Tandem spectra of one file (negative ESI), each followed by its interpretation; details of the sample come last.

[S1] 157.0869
strong (>30%): 99.009 [C4H3O3- loss of C4H10] 157.087 [C8H13O3- (precursor)]
medium (5-30%): 59.013 [C2H3O2- loss of C6H10O] 87.045 [C4H7O2- loss of C4H6O] 111.082 [C7H11O- loss of CH2O2] 113.060 [C6H9O2- loss of C2H4O] 113.097 [C7H13O- loss of CO2]
Interpretation: Composition C8H13O3-; not identified further. RT = 1.7 min Collision energy 40.

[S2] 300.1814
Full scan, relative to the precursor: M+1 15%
strong (>30%): 99.009 [C4H3O3-]
medium (5-30%): 55.019 [C3H3O-] 125.097 [C8H13O- loss of C7H13NO4] 300.186
weak (<5%): 187.097 283.995
Interpretation: C15H26NO5-; most likely C15H27NO5 as [M-H]-. No structure assigned. RT = 1.7 min Collision energy 40.

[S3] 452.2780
strong (>30%): 255.233 [C16H31O2- loss of C5H12NO5P]
medium (5-30%): 78.959 [O3P-] 196.039 [C5H11NO5P-] 452.278 [C21H43NO7P- (precursor)]
weak (<5%): 140.012 [C2H7NO4P-]
Interpretation: lysophosphatidylethanolamine; LPE 16:0; C21H44NO7P; [M-H]-. The spectrum gives chain length, not branching or attachment site. RT = 1.7 min Collision energy 40.

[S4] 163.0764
strong (>30%): 89.043 119.087 [C9H11- loss of CO2] 133.066 [C9H9O- loss of CH2O] 163.077 [C10H11O2- (precursor)]
medium (5-30%): 73.011 105.071 [C8H9- loss of C2H2O2] 116.921 118.992 145.891 147.030
Interpretation: Composition C10H11O2-; not identified further. RT = 1.7 min Collision energy 40.

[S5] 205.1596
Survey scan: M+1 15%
strong (>30%): 205.160 [C14H21O- (precursor)]
weak (<5%): 133.066 [C9H9O- loss of C5H12] 189.129 [C13H17O- loss of CH4]
Interpretation: C14H21O-; most likely C14H22O as [M-H]-. No structure assigned. RT = 1.6 min Collision energy 40.
Candidates for C14H22O [M-H]-, with the chance of each: 2,6-Di-tert-butylphenol, CC(C)(C)c1cccc(C(C)(C)C)c1O (0.15); 4-(1,1,3,3-Tetramethylbutyl)phenol, CC(C)(C)CC(C)(C)c1ccc(O)cc1 (0.09); 2,5-Di-tert-butylphenol, CC(C)(C)c1ccc(C(C)(C)C)c(O)c1 (0.07); 3,5-Di-tert-butylphenol, CC(C)(C)c1cc(O)cc(C(C)(C)C)c1 (0.05); none of these (0.64)

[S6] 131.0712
strong (>30%): 85.066 [C5H9O- loss of CH2O2] 131.071 [C6H11O3- (precursor)]
medium (5-30%): 87.045 [C4H7O2- loss of C2H4O]
weak (<5%): 69.034 88.040
Interpretation: Composition C6H11O3-; not identified further. RT = 1.7 min Collision energy 40.

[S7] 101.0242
strong (>30%): 57.034 [C3H5O- loss of CO2] 64.954 101.024 [C4H5O3- (precursor)]
Interpretation: Composition C4H5O3-; not identified further. RT = 1.7 min Collision energy 40.

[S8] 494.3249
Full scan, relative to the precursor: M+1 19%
strong (>30%): 255.233 [C16H31O2-]
medium (5-30%): 78.959 [O3P-] 238.085 [C8H17NO5P-] 494.326 [C24H49NO7P- (precursor)]
weak (<5%): 152.996 [C3H6O5P-]
Interpretation: Composition C24H49NO7P-; not identified further. Likely class: Glycerophospholipids. RT = 1.7 min Collision energy 40.

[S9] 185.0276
strong (>30%): 185.028 [C8H9O3S- (precursor)]
medium (5-30%): 79.957 121.066 [C8H9O- loss of O2S]
weak (<5%): 87.009 [C3H3O3- loss of C5H6S] 97.066 [C6H9O- loss of C2O2S] 114.958 123.082 141.067 141.092 170.004 [C7H6O3S-•]
Interpretation: Composition C8H9O3S-; not identified further. RT = 1.6 min Collision energy 40.

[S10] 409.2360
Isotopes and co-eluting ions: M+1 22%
strong (>30%): 78.959 [O3P-] 152.996 [C3H6O5P-]
medium (5-30%): 409.236 [C19H38O7P- (precursor)]
weak (<5%): 96.969 [H2O4P-] 171.006
Interpretation: Composition C19H38O7P-; not identified further. RT = 1.7 min Collision energy 40.

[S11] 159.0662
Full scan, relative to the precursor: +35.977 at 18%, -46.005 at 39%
strong (>30%): 99.009 [C4H3O3- loss of C3H8O]
medium (5-30%): 55.019 [C3H3O- loss of C4H8O3] 59.014 [C2H3O2- loss of C5H8O2] 97.066 [C6H9O- loss of CH2O3] 115.076 [C6H11O2- loss of CO2] 159.066 [C7H11O4- (precursor)]
weak (<5%): 57.034 113.097
Interpretation: Composition C7H11O4-; not identified further. RT = 1.6 min Collision energy 40.

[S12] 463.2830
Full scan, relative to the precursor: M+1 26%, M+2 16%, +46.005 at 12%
strong (>30%): 78.959 [O3P-] 283.264 [C18H35O2- loss of C5H9O5P] 463.287 [C23H44O7P- (precursor)]
medium (5-30%): 140.012 152.996 [C3H6O5P-] 179.011 [C5H8O5P-] 196.038 281.249 [C18H33O2- loss of C5H11O5P]
weak (<5%): 134.985 [C3H4O4P-] 266.258
Interpretation: C23H44O7P-; most likely C23H45O7P as [M-H]-. No structure assigned. RT = 1.7 min Collision energy 40.

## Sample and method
Instrument: Thermo Q Exactive HF-X Orbitrap
Method: data-dependent MS/MS, negative mode
Run type: pooled QC
Run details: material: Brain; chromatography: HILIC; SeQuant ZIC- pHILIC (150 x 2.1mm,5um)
Study: Balancing brain metabolic states during sickness and recovery sleep
Repository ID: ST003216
